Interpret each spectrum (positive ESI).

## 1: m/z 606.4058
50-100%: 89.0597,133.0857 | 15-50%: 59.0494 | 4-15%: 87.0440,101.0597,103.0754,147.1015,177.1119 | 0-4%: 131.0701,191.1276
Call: C27H60NO13+; most likely C27H56O13 as [M+NH4]+. No structure assigned. Likely class: Organooxygen compounds. Confidence 0.99. RT = 2.9 min.
Peaks:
177.1119 C8H17O4+
147.1015 C7H15O3+
133.0857 C6H13O3+
103.0754 C5H11O2+
101.0597 C5H9O2+
89.0597 C4H9O2+
87.0440 C4H7O2+
59.0494 C3H7O+

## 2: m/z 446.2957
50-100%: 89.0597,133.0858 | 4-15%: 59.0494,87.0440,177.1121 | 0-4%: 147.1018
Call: C19H44NO10+; most likely C19H40O10 as [M+NH4]+. No structure assigned. Likely class: Organooxygen compounds. Confidence 0.99. RT = 2.7 min.
Peaks:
177.1121 C8H17O4+
133.0858 C6H13O3+
89.0597 C4H9O2+
87.0440 C4H7O2+
59.0494 C3H7O+
Structure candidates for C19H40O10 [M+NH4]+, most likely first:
0.27 CC(O)COCCOCCOCCOCCOCCOCCOCCOCCO
0.09 CC(CO)OCCOCCOCCOCCOCCOCCOCCOCCO (in silico)
0.07 nonaethylene glycol monomethyl ether, COCCOCCOCCOCCOCCOCCOCCOCCOCCO
0.04 OCCCOCCOCCOCCOCCOCCOCCOCCOCCO (in silico)
0.53 none of these

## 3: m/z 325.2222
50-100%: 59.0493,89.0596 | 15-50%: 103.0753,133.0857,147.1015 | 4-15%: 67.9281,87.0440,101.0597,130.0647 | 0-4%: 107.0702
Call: C15H33O7+; most likely C15H32O7 as [M+H]+. No structure assigned. Likely class: Organooxygen compounds. Confidence 0.98. RT = 2.7 min.
Peaks:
147.1015 C7H15O3+
133.0857 C6H13O3+
103.0753 C5H11O2+
101.0597 C5H9O2+
89.0596 C4H9O2+
87.0440 C4H7O2+
59.0493 C3H7O+
Structure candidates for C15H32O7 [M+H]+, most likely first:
0.06 OCCCOCCCOCCCOCCOCCOCCO (in silico)
0.05 CCOCCOCCOCCOCCOCCOCCOC
0.03 COCCOCCCOCCOCCOCCOCCOC (in silico)
0.86 none of these

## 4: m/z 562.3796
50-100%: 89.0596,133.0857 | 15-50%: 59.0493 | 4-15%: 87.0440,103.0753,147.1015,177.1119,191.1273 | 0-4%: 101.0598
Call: C25H56NO12+; most likely C25H52O12 as [M+NH4]+. No structure assigned. Confidence 0.99. RT = 2.9 min.
Peaks:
191.1273 C9H19O4+
177.1119 C8H17O4+
147.1015 C7H15O3+
133.0857 C6H13O3+
103.0753 C5H11O2+
89.0596 C4H9O2+
87.0440 C4H7O2+
59.0493 C3H7O+
Structure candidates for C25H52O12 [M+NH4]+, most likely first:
0.06 CC(C)OCCOCCOCCOCCOCCOCCOCCOCCOCCOCCOCCO
0.05 CCOCCOCCOCCOCCOCCOCCOCCOCCOCCOCCOCCOC
0.04 CC(COCCOCCOCCOCCOCCO)OCC(C)OCC(C)OCCOCCOCCO (in silico)
0.85 none of these

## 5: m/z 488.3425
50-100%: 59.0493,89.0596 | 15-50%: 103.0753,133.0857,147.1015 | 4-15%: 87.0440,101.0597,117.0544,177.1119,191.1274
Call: C22H50NO10+; most likely C22H46O10 as [M+NH4]+. No structure assigned. Likely class: Organooxygen compounds. Confidence 0.99. RT = 2.9 min.
Peaks:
191.1274 C9H19O4+
177.1119 C8H17O4+
147.1015 C7H15O3+
133.0857 C6H13O3+
117.0544 C5H9O3+
103.0753 C5H11O2+
101.0597 C5H9O2+
89.0596 C4H9O2+
87.0440 C4H7O2+
59.0493 C3H7O+
Structure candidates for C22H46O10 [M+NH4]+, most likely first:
0.28 CCCOCCOCCOCCOCCOCCOCCOCCOCCOCCOC
0.11 COCCOCCOCCOCCOCCOCCOCCOCCOCCOC(C)C
0.61 none of these

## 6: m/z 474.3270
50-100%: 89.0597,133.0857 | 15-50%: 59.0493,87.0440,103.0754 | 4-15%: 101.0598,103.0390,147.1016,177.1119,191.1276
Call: C21H48NO10+; most likely C21H44O10 as [M+NH4]+. No structure assigned. Confidence 0.98. RT = 2.8 min.
Peaks:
191.1276 C9H19O4+
177.1119 C8H17O4+
147.1016 C7H15O3+
133.0857 C6H13O3+
103.0754 C5H11O2+
103.0390 C4H7O3+
101.0598 C5H9O2+
89.0597 C4H9O2+
87.0440 C4H7O2+
59.0493 C3H7O+
Structure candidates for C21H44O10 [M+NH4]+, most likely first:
0.12 CCOCCOCCOCCOCCOCCOCCOCCOCCOCCOC
0.88 none of these

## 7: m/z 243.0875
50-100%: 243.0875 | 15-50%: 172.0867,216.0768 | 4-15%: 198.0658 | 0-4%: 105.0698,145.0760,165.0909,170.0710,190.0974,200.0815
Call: Putatively lumichrome (C12H10N4O2, [M+H]+): Cc1cc2nc3nc(O)nc(O)c3nc2cc1C. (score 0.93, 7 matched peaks). RT = 2.8 min.
Peaks:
243.0875 C12H11N4O2+ (precursor)
216.0768 C11H10N3O2+ (HCN lost)
200.0815 C11H10N3O+ (HNCO lost)
198.0658 C11H8N3O+ (CH3NO lost)
172.0867 C10H10N3+ (C2HNO2 lost)
170.0710 C10H8N3+ (C2H3NO2 lost)
145.0760 C9H9N2+ (C3H2N2O2 lost)

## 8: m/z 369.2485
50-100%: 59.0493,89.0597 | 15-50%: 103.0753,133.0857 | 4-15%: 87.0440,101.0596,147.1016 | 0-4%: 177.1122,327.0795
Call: C17H37O8+; most likely C17H36O8 as [M+H]+. No structure assigned. Likely class: Organooxygen compounds. Confidence 0.98. RT = 2.8 min.
Peaks:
147.1016 C7H15O3+
133.0857 C6H13O3+
103.0753 C5H11O2+
101.0596 C5H9O2+
89.0597 C4H9O2+
87.0440 C4H7O2+
59.0493 C3H7O+

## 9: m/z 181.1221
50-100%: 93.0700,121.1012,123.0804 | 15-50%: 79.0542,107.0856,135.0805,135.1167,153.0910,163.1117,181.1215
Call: Ion formula C11H17O2+; adduct and structure open. Confidence 1.00. RT = 2.9 min.
Peaks:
181.1215 C11H17O2+ (precursor)
163.1117 C11H15O+ (H2O lost)
153.0910 C9H13O2+ (C2H4 lost)
135.1167 C10H15+ (CH2O2 lost)
135.0805 C9H11O+ (C2H6O lost)
123.0804 C8H11O+ (C3H6O lost)
107.0856 C8H11+ (C3H6O2 lost)
93.0700 C7H9+ (C4H8O2 lost)
79.0542 C6H7+

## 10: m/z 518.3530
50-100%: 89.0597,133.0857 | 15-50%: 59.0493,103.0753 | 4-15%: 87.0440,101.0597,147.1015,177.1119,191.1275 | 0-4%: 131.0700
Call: C23H52NO11+; most likely C23H48O11 as [M+NH4]+. No structure assigned. Confidence 0.97. RT = 2.8 min.
Peaks:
191.1275 C9H19O4+
177.1119 C8H17O4+
147.1015 C7H15O3+
133.0857 C6H13O3+
103.0753 C5H11O2+
101.0597 C5H9O2+
89.0597 C4H9O2+
87.0440 C4H7O2+
59.0493 C3H7O+

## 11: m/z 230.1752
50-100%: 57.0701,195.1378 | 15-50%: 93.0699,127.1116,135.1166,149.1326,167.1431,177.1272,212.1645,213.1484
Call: Ion formula C12H24NO3+; adduct and structure open. Confidence 0.99. RT = 2.9 min.
Peaks:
213.1484 C12H21O3+ (NH3 lost)
212.1645 C12H22NO2+ (H2O lost)
195.1378 C12H19O2+ (H2O + NH3 lost)
177.1272 C12H17O+ (2 H2O + NH3 lost)
167.1431 C11H19O+ (CH5NO2 lost)
149.1326 C11H17+ (CH7NO3 lost)
135.1166 C10H15+ (C2H9NO3 lost)
127.1116 C8H15O+
93.0699 C7H9+
57.0701 C4H9+

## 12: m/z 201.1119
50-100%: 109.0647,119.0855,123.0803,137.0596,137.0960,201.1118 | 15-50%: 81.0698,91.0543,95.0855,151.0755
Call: Ion formula C10H17O4+; adduct and structure open. Confidence 1.00. RT = 2.7 min.
Peaks:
201.1118 C10H17O4+ (precursor)
151.0755 C9H11O2+ (CH6O2 lost)
137.0960 C9H13O+ (CH2O2 + H2O lost)
137.0596 C8H9O2+ (C2H8O2 lost)
123.0803 C8H11O+ (C2H6O3 lost)
119.0855 C9H11+ (CH6O4 lost)
109.0647 C7H9O+ (C3H8O3 lost)
95.0855 C7H11+
91.0543 C7H7+
81.0698 C6H9+

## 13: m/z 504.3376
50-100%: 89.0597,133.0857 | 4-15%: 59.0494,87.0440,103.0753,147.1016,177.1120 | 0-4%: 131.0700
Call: C22H50NO11+; most likely C22H46O11 as [M+NH4]+. No structure assigned. Likely class: Organooxygen compounds. Confidence 0.99. RT = 2.8 min.
Peaks:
177.1120 C8H17O4+
147.1016 C7H15O3+
133.0857 C6H13O3+
103.0753 C5H11O2+
89.0597 C4H9O2+
87.0440 C4H7O2+
59.0494 C3H7O+
Structure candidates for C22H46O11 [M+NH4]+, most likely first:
0.08 CC(O)COC(C)COCCOCCOCCOCCOCCOCCOCCOCCO (in silico)
0.08 COCCOCCOCCOCCOCCOCCOCCOCCOCCOCCOC
0.03 COCCOCCOCCOCCOCCOCCOCCOCCOCCOCCCO
0.81 none of these

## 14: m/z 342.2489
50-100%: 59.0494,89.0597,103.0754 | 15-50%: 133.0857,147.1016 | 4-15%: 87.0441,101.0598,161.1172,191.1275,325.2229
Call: C15H36NO7+; most likely C15H32O7 as [M+NH4]+. No structure assigned. Likely class: Organooxygen compounds. Confidence 0.99. RT = 2.7 min.
Peaks:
325.2229 C15H33O7+ (NH3 lost)
161.1172 C8H17O3+
147.1016 C7H15O3+
133.0857 C6H13O3+
103.0754 C5H11O2+
101.0598 C5H9O2+
89.0597 C4H9O2+
87.0441 C4H7O2+
59.0494 C3H7O+
Structure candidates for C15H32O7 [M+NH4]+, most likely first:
0.11 CCOCCOCCOCCOCCOCCOCCOC
0.08 COCCOCCCOCCOCCOCCOCCOC (in silico)
0.03 OCCCOCCCOCCCOCCOCCOCCO (in silico)
0.78 none of these

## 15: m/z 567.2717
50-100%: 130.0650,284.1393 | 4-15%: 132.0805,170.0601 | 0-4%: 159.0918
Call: Ion formula C32H35N6O4+; adduct and structure open. Likely class: Carboxylic acids and derivatives. Confidence 1.00. RT = 2.8 min.
Peaks:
284.1393 C16H18N3O2+
170.0601 C11H8NO+
132.0805 C9H10N+
130.0650 C9H8N+

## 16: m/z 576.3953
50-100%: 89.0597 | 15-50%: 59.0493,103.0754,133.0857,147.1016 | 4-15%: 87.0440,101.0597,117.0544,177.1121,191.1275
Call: C26H58NO12+; most likely C26H54O12 as [M+NH4]+. No structure assigned. Likely class: Organooxygen compounds. Confidence 0.98. RT = 2.9 min.
Peaks:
191.1275 C9H19O4+
177.1121 C8H17O4+
147.1016 C7H15O3+
133.0857 C6H13O3+
117.0544 C5H9O3+
103.0754 C5H11O2+
101.0597 C5H9O2+
89.0597 C4H9O2+
87.0440 C4H7O2+
59.0493 C3H7O+
Structure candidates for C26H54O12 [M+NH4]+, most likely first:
0.21 COCCOCCOCCOCCOCCOCCOCCOCCOCCOCCOCCOC(C)C
0.09 CCCOCCOCCOCCOCCOCCOCCOCCOCCOCCOCCOCCOC
0.04 CCCOCCOCCOCCOCC(COCCOCCOCCOC)OCCOCCOCCOC
0.66 none of these

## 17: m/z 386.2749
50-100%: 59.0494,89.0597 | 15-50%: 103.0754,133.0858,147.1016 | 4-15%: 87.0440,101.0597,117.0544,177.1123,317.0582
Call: C17H40NO8+; most likely C17H36O8 as [M+NH4]+. No structure assigned. Likely class: Organooxygen compounds. Confidence 0.98. RT = 2.7 min.
Peaks:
177.1123 C8H17O4+
147.1016 C7H15O3+
133.0858 C6H13O3+
117.0544 C5H9O3+
103.0754 C5H11O2+
101.0597 C5H9O2+
89.0597 C4H9O2+
87.0440 C4H7O2+
59.0494 C3H7O+

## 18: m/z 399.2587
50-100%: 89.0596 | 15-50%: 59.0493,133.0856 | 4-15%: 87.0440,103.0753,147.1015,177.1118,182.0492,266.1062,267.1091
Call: C18H39O9+; most likely C18H38O9 as [M+H]+. No structure assigned. Likely class: Organooxygen compounds. Confidence 0.99. RT = 2.7 min.
Peaks:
177.1118 C8H17O4+
147.1015 C7H15O3+
133.0856 C6H13O3+
103.0753 C5H11O2+
89.0596 C4H9O2+
87.0440 C4H7O2+
59.0493 C3H7O+

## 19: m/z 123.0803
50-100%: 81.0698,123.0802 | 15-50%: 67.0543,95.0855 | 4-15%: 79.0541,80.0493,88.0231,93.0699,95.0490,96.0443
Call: C8H11O+; most likely C8H10O as [M+H]+. No structure assigned. Likely class: Phenols. Confidence 0.95. RT = 2.9 min.
Peaks:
123.0802 C8H11O+ (precursor)
95.0855 C7H11+ (CO lost)
95.0490 C6H7O+ (C2H4 lost)
93.0699 C7H9+ (CH2O lost)
81.0698 C6H9+ (C2H2O lost)
79.0541 C6H7+ (C2H4O lost)
67.0543 C5H7+ (C3H4O lost)
Structure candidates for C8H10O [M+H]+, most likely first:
0.06 3,4-Xylenol, Cc1ccc(O)cc1C
0.04 2-Methylbenzyl alcohol, Cc1ccccc1CO
0.04 2,4-dimethylphenol, Cc1ccc(O)c(C)c1
0.04 4-Ethylphenol, CCc1ccc(O)cc1
0.04 2,6-Xylenol, Cc1cccc(C)c1O
0.78 none of these

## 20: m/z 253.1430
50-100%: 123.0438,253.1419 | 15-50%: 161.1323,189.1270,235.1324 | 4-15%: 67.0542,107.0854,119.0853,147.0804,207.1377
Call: Unassigned. RT = 2.9 min

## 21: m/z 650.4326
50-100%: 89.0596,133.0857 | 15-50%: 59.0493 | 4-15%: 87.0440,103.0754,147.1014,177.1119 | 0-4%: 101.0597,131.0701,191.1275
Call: C29H64NO14+; most likely C29H60O14 as [M+NH4]+. No structure assigned. Likely class: Organooxygen compounds. Confidence 0.92. RT = 2.9 min.
Peaks:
177.1119 C8H17O4+
147.1014 C7H15O3+
133.0857 C6H13O3+
103.0754 C5H11O2+
89.0596 C4H9O2+
87.0440 C4H7O2+
59.0493 C3H7O+

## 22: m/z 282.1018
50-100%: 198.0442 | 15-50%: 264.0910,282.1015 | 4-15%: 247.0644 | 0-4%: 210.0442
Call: C11H16N5O2S+; most likely C11H15N5O2S as [M+H]+. No structure assigned. Likely class: Imidazopyrimidines. Confidence 0.90. RT = 2.8 min.
Peaks:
282.1015 C11H16N5O2S+ (precursor)
264.0910 C11H14N5OS+ (H2O lost)
247.0644 C11H11N4OS+ (H2O + NH3 lost)
198.0442 C6H8N5OS+ (C5H8O lost)
Structure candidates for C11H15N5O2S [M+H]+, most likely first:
0.10 CSc1nc(NCC=C(C)CO)c2[nH]c(=O)[nH]c2n1 (in silico)
0.90 none of these

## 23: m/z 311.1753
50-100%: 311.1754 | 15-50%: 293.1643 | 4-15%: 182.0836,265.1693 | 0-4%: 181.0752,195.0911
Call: C19H23N2O2+; most likely C19H22N2O2 as [M+H]+. No structure assigned. Confidence 0.96. RT = 2.9 min.
Peaks:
311.1754 C19H23N2O2+ (precursor)
293.1643 C19H21N2O+ (H2O lost)
265.1693 C18H21N2+ (CH2O2 lost)
195.0911 C13H11N2+
182.0836 C12H10N2+•
181.0752 C12H9N2+
Structure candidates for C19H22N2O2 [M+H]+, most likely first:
0.17 O=C(O)CCCCCCCc1nccc2c1[nH]c1ccccc12 (in silico)
0.12 9-cyclopenta[f]indazol-3-ylnonanoic acid, O=C(O)CCCCCCCCC1=NN=c2cc3c(cc21)=CC=C3
0.71 none of these

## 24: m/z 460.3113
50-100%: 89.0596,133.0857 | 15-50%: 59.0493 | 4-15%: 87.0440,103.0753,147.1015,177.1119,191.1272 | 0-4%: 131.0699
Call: C20H46NO10+; most likely C20H42O10 as [M+NH4]+. No structure assigned. Likely class: Organooxygen compounds. Confidence 0.99. RT = 2.7 min.
Peaks:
191.1272 C9H19O4+
177.1119 C8H17O4+
147.1015 C7H15O3+
133.0857 C6H13O3+
103.0753 C5H11O2+
89.0596 C4H9O2+
87.0440 C4H7O2+
59.0493 C3H7O+
Structure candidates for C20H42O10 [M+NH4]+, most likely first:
0.09 CC(O)COC(C)COCCOCCOCCOCCOCCOCCOCCO (in silico)
0.06 CC(CO)OCC(C)OCCOCCOCCOCCOCCOCCOCCO (in silico)
0.85 none of these

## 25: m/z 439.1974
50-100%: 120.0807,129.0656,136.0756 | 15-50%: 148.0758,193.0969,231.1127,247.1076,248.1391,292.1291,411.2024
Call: C23H27N4O5+; most likely C23H26N4O5 as [M+H]+. No structure assigned. Likely class: Carboxylic acids and derivatives. Confidence 1.00. RT = 2.8 min.
Peaks:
411.2024 C22H27N4O4+ (CO lost)
292.1291 C14H18N3O4+
248.1391 C13H18N3O2+
247.1076 C13H15N2O3+
231.1127 C13H15N2O2+
193.0969 C10H13N2O2+
148.0758 C9H10NO+
136.0756 C8H10NO+
129.0656 C5H9N2O2+
120.0807 C8H10N+

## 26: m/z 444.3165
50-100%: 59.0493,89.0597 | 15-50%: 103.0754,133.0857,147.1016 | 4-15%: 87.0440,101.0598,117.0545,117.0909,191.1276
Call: C20H46NO9+; most likely C20H42O9 as [M+NH4]+. No structure assigned. Likely class: Organooxygen compounds. Confidence 0.97. RT = 2.9 min.
Peaks:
191.1276 C9H19O4+
147.1016 C7H15O3+
133.0857 C6H13O3+
117.0909 C6H13O2+
117.0545 C5H9O3+
103.0754 C5H11O2+
101.0598 C5H9O2+
89.0597 C4H9O2+
87.0440 C4H7O2+
59.0493 C3H7O+

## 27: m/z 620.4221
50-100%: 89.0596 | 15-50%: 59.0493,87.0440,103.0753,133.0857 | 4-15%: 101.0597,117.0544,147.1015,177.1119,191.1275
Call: C28H62NO13+; most likely C28H58O13 as [M+NH4]+. No structure assigned. Likely class: Organooxygen compounds. Confidence 0.96. RT = 2.9 min.
Peaks:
191.1275 C9H19O4+
177.1119 C8H17O4+
147.1015 C7H15O3+
133.0857 C6H13O3+
117.0544 C5H9O3+
103.0753 C5H11O2+
101.0597 C5H9O2+
89.0596 C4H9O2+
87.0440 C4H7O2+
59.0493 C3H7O+

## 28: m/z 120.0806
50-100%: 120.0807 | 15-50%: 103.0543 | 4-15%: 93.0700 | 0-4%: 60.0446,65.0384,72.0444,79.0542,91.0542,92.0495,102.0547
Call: Ion formula C8H10N+; adduct and structure open. Likely class: Organonitrogen compounds. Confidence 1.00. RT = 2.7 min.
Peaks:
120.0807 C8H10N+ (precursor)
103.0543 C8H7+ (NH3 lost)
93.0700 C7H9+ (HCN lost)
92.0495 C6H6N+ (C2H4 lost)
91.0542 C7H7+ (CH3N lost)
79.0542 C6H7+ (C2H3N lost)

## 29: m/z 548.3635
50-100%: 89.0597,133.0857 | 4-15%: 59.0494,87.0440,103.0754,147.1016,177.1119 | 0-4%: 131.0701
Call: C24H54NO12+; most likely C24H50O12 as [M+NH4]+. No structure assigned. Likely class: Organooxygen compounds. Confidence 0.93. RT = 2.8 min.
Peaks:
177.1119 C8H17O4+
147.1016 C7H15O3+
133.0857 C6H13O3+
103.0754 C5H11O2+
89.0597 C4H9O2+
87.0440 C4H7O2+
59.0494 C3H7O+
Structure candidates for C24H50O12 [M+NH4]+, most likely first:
0.13 CCOCCOCCOCCOCCOCCOCCOCCOCCOCCOCCOCCO (in silico)
0.87 none of these

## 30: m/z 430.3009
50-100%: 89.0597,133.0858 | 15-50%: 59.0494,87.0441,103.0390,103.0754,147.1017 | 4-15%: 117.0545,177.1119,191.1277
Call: C19H44NO9+; most likely C19H40O9 as [M+NH4]+. No structure assigned. Likely class: Organooxygen compounds. Confidence 0.98. RT = 2.7 min.
Peaks:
191.1277 C9H19O4+
177.1119 C8H17O4+
147.1017 C7H15O3+
133.0858 C6H13O3+
117.0545 C5H9O3+
103.0754 C5H11O2+
103.0390 C4H7O3+
89.0597 C4H9O2+
87.0441 C4H7O2+
59.0494 C3H7O+

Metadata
Source: Labrenzia alba
Mass spectrometer: Q Exactive Plus
Preparation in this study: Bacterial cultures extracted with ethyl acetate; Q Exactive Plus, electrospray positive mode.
Sample: material: bacterial culture extract from marine coral isolate; method: Q Exactive Plus, positive ESI; extract: ethyl acetate
Dataset: 18 Bacterial Strains 03092020
